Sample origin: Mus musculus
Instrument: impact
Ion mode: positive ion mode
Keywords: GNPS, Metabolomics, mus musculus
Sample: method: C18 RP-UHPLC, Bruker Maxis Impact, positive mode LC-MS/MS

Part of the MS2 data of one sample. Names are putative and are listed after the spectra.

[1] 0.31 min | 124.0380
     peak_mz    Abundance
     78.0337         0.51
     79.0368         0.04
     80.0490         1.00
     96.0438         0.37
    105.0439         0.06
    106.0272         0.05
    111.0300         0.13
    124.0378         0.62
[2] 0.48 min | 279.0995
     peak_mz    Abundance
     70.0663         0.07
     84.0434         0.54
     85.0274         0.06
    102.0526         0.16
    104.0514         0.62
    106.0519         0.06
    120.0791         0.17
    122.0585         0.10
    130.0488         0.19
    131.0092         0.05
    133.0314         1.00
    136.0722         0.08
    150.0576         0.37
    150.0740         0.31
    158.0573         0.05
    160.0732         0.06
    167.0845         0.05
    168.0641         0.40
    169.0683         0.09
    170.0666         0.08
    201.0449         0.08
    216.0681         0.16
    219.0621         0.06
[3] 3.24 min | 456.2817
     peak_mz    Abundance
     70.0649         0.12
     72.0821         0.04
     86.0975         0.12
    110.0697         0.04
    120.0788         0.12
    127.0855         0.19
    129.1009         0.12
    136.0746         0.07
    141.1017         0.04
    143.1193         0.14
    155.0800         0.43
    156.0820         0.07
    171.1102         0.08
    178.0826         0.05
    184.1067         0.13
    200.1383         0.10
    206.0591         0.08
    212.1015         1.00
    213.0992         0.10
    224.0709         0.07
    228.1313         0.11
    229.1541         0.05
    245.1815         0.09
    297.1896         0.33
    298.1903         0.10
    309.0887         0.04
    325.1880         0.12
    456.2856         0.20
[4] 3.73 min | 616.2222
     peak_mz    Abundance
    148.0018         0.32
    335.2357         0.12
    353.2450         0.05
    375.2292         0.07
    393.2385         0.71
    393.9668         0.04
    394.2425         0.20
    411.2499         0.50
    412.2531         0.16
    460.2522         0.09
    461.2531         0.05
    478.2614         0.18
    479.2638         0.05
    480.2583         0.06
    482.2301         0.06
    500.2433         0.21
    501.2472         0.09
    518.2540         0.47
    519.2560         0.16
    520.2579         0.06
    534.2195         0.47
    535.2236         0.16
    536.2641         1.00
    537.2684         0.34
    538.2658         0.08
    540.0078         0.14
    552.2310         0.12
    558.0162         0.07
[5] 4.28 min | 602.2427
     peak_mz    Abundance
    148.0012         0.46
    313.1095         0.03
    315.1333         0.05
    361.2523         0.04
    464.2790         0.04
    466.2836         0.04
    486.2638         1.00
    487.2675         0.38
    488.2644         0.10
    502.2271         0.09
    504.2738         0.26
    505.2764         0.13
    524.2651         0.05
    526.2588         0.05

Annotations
1 (124.0380): The ion is C6H6NO2+.
Fragment ions: m/z 124.0378 C6H6NO2+ (precursor); m/z 106.0272 C6H4NO+; m/z 96.0438 C5H6NO+; m/z 80.0490 C5H6N+; m/z 78.0337 C5H4N+
2 (279.0995): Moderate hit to gamma-Glutamylmethionine, CSCCC(N=C(O)CCC(N)C(=O)O)C(=O)O; C10H18N2O5S as [M+H]+. The formula is firmer than the structure.
Fragment ions: m/z 216.0681 C9H14NO3S+; m/z 168.0641 C8H10NO3+; m/z 150.0576 C5H12NO2S+; m/z 133.0314 C5H9O2S+; m/z 130.0488 C5H8NO3+; m/z 122.0585 C7H8NO+; m/z 104.0514 C4H10NS+; m/z 85.0274 C4H5O2+; m/z 84.0434 C4H6NO+
3 (456.2817): C21H38N5O6+; most likely C21H37N5O6 as [M+H]+. No structure assigned. Likely class: Polypeptides.
Fragment ions: m/z 325.1880 C20H25N2O2+; m/z 297.1896 C14H25N4O3+; m/z 229.1541 C11H21N2O3+; m/z 228.1313 C10H18N3O3+; m/z 212.1015 C9H14N3O3+; m/z 206.0591 C14H8NO+; m/z 200.1383 C9H18N3O2+; m/z 184.1067 C8H14N3O2+; m/z 155.0800 C7H11N2O2+; m/z 141.1017 C7H13N2O+; m/z 136.0746 C8H10NO+; m/z 129.1009 C6H13N2O+; m/z 127.0855 C6H11N2O+; m/z 120.0788 C8H10N+; m/z 110.0697 C5H8N3+; m/z 70.0649 C4H8N+
4 (616.2222): C26H43NNaO10S2+; most likely C26H43NO10S2 as [M+Na]+. No structure assigned. Likely class: Steroids and steroid derivatives.
Fragment ions: m/z 536.2641 C26H43NNaO7S+; m/z 518.2540 C26H41NNaO6S+
5 (602.2427): taurodeoxycholic acid 3-sulfate, CC(CCC(=O)NCCS(=O)(=O)O)C1CCC2C3CCC4CC(OS(=O)(=O)O)CCC4(C)C3CC(O)C12C or a close isomer (C26H45NO9S2, [M+Na]+).
Possible structures for C26H45NO9S2 [M+Na]+ (probability): taurodeoxycholic acid 3-sulfate, CC(CCC(=O)NCCS(=O)(=O)O)C1CCC2C3CCC4CC(OS(=O)(=O)O)CCC4(C)C3CC(O)C12C, p=0.35; Taurochenodeoxycholic acid 3-sulfate, CC(CCC(=O)NCCS(=O)(=O)O)C1CCC2C3C(O)CC4CC(OS(=O)(=O)O)CCC4(C)C3CCC12C, p=0.08; Taurochenodeoxycholic acid 7-sulfate, CC(CCC(=O)NCCS(=O)(=O)O)C1CCC2C3C(OS(=O)(=O)O)CC4CC(O)CCC4(C)C3CCC12C, p=0.05; not listed, p=0.52
Fragment ions: m/z 524.2651 C25H43NNaO7S+; m/z 504.2738 C26H43NNaO5S+; m/z 502.2271 C24H40NO6S2+
